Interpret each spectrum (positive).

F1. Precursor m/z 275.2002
275.200 100 precursor
149.096 90 C10H13O+
135.080 69 C9H11O+
147.117 51 C11H15+
123.080 41 C8H11O+
99.044 41 C5H7O2+
135.117 41 C10H15+
109.101 38 C8H13+
107.085 37 C8H11+
133.101 37 C10H13+
119.085 36 C9H11+
125.096 35 C8H13O+
257.189 34 C18H25O+ (H2O lost)
189.127 33 C13H17O+ (C5H10O lost)
93.070 30 C7H9+
151.039 29
199.148 27 C15H19+ (C3H8O2 lost)
95.085 26 C7H11+
159.117 24 C12H15+
109.065 23 C7H9O+
175.148 21 C13H19+
217.158 20 C15H21O+ (C3H6O lost)
121.101 20 C9H13+
157.101 20 C12H13+
145.101 19 C11H13+
69.070 18 C5H9+
81.070 18 C6H9+
175.112 18 C12H15O+
The ion is C18H27O2+. It comes off at 3.8 min.

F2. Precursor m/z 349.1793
173.060 100 C11H9O2+
107.049 96 C7H7O+
147.080 17 C10H11O+
133.065 16 C9H9O+
145.065 14 C10H9O+
189.128 11
187.112 10 C13H15O+
313.164 6
174.063 6
213.091 5 C14H13O2+
305.153 5 C21H21O2+ (C2H4O lost)
185.096 5 C13H13O+
99.044 5 C5H7O2+
189.112 5
121.065 4 C8H9O+
125.096 4 C8H13O+
108.052 4
171.080 4
131.049 4
255.137 4
109.065 3
125.060 3
Best ion formula, uncertain: C23H25O3+. It comes off at 4.1 min.

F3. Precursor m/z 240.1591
222.149 100 C13H20NO2+ (H2O lost)
240.159 73 precursor
140.047 68 C7H8O3+•
154.122 66 C9H16NO+ (C4H6O2 lost)
155.070 51 C8H11O3+ (C5H11N lost)
89.060 35
199.060 30
194.153 28 C12H20NO+ (CH2O2 lost)
178.064 28
95.049 22 C6H7O+
99.044 20 C5H7O2+
123.044 19 C7H7O2+
87.044 15 C4H7O2+
181.050 15
153.091 15 C9H13O2+ (C4H9NO lost)
133.086 15
95.085 15 C7H11+
107.086 13 C8H11+
125.096 13 C8H13O+
123.080 13 C8H11O+
137.096 13 C9H13O+
81.070 13 C6H9+
86.060 13 C4H8NO+
221.154 13
135.080 12 C9H11O+
121.101 12 C9H13+
107.049 12 C7H7O+
111.080 12 C7H11O+
The ion is C13H22NO3+. It comes off at 3.9 min.

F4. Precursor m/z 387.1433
177.054 100 C10H9O3+
149.060 56 C9H9O2+
161.060 37 C10H9O2+
133.065 28 C9H9O+
167.070 27 C9H11O3+
207.065 25 C11H11O4+
137.060 25 C8H9O2+
192.078 20 C11H12O3+•
147.044 18 C9H7O2+
191.070 17 C11H11O3+
179.070 17 C10H11O3+
131.049 13 C9H7O+
105.070 13 C8H9+
107.049 12 C7H7O+
337.107 12 C20H17O5+ (CH6O2 lost)
193.049 11 C10H9O4+
325.199 11
121.065 11 C8H9O+
307.191 11
215.070 10 C13H11O3+
181.049 10 C9H9O4+
99.044 10 C5H7O2+
163.039 9 C9H7O3+
163.075 9 C10H11O2+
165.054 9 C9H9O3+
183.101 8 C10H15O3+
109.065 8 C7H9O+
95.049 8 C6H7O+
The ion is C21H23O7+. It comes off at 3.9 min.

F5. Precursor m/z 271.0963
271.096 100 precursor
211.075 42 C14H11O2+ (C2H4O2 lost)
183.080 37 C13H11O+ (C3H4O3 lost)
165.070 29 C13H9+
221.059 14 C15H9O2+ (CH6O2 lost)
193.064 12 C14H9O+ (C2H6O3 lost)
239.070 10 C15H11O3+ (CH4O lost)
133.101 9
119.049 9 C8H7O+
153.070 8 C12H9+
91.054 7 C7H7+
155.085 7 C12H11+
181.064 7 C13H9O+ (C3H6O3 lost)
212.081 6
109.101 6
151.112 6
243.101 5 C15H15O3+ (CO lost)
228.078 5 C14H12O3+•
137.060 5 C8H9O2+
81.070 5 C6H9+
242.093 4 C15H14O3+•
107.085 4 C8H11+
111.044 4 C6H7O2+
95.086 4
207.044 3
149.060 3 C9H9O2+
225.091 3 C15H13O2+ (CH2O2 lost)
95.049 3 C6H7O+
The ion is C16H15O4+. It comes off at 4.0 min.

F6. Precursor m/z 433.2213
107.049 100 C7H7O+
307.169 51 C21H23O2+
131.049 45 C9H7O+
187.112 31 C13H15O+
173.096 20 C12H13O+
133.065 20 C9H9O+
147.080 17 C10H11O+
361.179 15
213.127 14 C15H17O+
181.049 12
189.127 10 C13H17O+
159.080 10 C11H11O+
349.180 10 C23H25O3+ (CH8O4 lost)
203.070 10 C12H11O3+
173.060 9 C11H9O2+
81.033 8
308.172 7
121.065 7 C8H9O+
171.080 6 C12H11O+
69.033 5
149.060 5 C9H9O2+
99.044 5
145.065 5 C10H9O+
185.095 5 C13H13O+
97.028 5 C5H5O2+
115.039 5
125.096 4
185.060 4 C12H9O2+
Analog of 2-[1,7-bis(4-hydroxyphenyl)heptan-3-yloxy]-6-(hydroxymethyl)oxane-3,4,5-triol (OCC1OC(OC(CCCCc2ccc(O)cc2)CCc2ccc(O)cc2)C(O)C(O)C1O); mass difference -30.0106, -CH2O. So [M+H]+ of C24H32O7. The formula is firmer than the structure. It comes off at 4.0 min.

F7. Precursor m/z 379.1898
59.049 100 C3H7O+
107.049 46 C7H7O+
317.112 26
361.182 22
173.060 17 C11H9O2+
203.070 17 C12H11O3+
125.096 15 C8H13O+
187.111 14 C13H15O+
349.180 13 C23H25O3+ (CH2O lost)
99.044 13 C5H7O2+
147.080 11 C10H11O+
209.116 11 C12H17O3+
107.085 10 C8H11+
95.085 10 C7H11+
207.065 10 C11H11O4+
83.049 10 C5H7O+
133.065 9 C9H9O+
71.049 9 C4H7O+
109.065 9 C7H9O+
123.080 9 C8H11O+
93.070 9 C7H9+
85.065 8 C5H9O+
189.128 8 C13H17O+
153.091 8 C9H13O2+
121.065 8 C8H9O+
263.125 8
149.096 7 C10H13O+
145.065 7 C10H9O+
The ion is C24H27O4+. It comes off at 4.1 min.

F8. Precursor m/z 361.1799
107.049 100 C7H7O+
361.178 74 precursor
185.060 49 C12H9O2+
181.049 39
187.112 39 C13H15O+
227.106 30 C15H15O2+
167.070 28 C9H11O3+
81.033 27 C5H5O+
133.065 24 C9H9O+
147.080 24 C10H11O+
213.091 21 C14H13O2+
187.075 18 C12H11O2+
121.065 18 C8H9O+
125.096 16 C8H13O+
157.065 16 C11H9O+
59.049 16 C3H7O+
267.138 15 C18H19O2+ (C6H6O lost)
185.096 14 C13H13O+
99.044 12 C5H7O2+
107.085 12 C8H11+
159.080 12 C11H11O+
143.106 12 C8H15O2+
71.049 11 C4H7O+
145.065 11 C10H9O+
161.096 10 C11H13O+
343.169 10 C24H23O2+ (H2O lost)
241.122 9 C16H17O2+
109.065 9 C7H9O+
The ion is C24H25O3+. This ion alone may not settle the call. It comes off at 4.1 min.

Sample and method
Source given for the study: built environment
MS platform: Q Exactive
Setting: office building
Surface location: elevatorFloor
Extract: 50% ethanol
Material: linoleum surface swab
Method: C18 positive ESI Q Exactive Plus
Data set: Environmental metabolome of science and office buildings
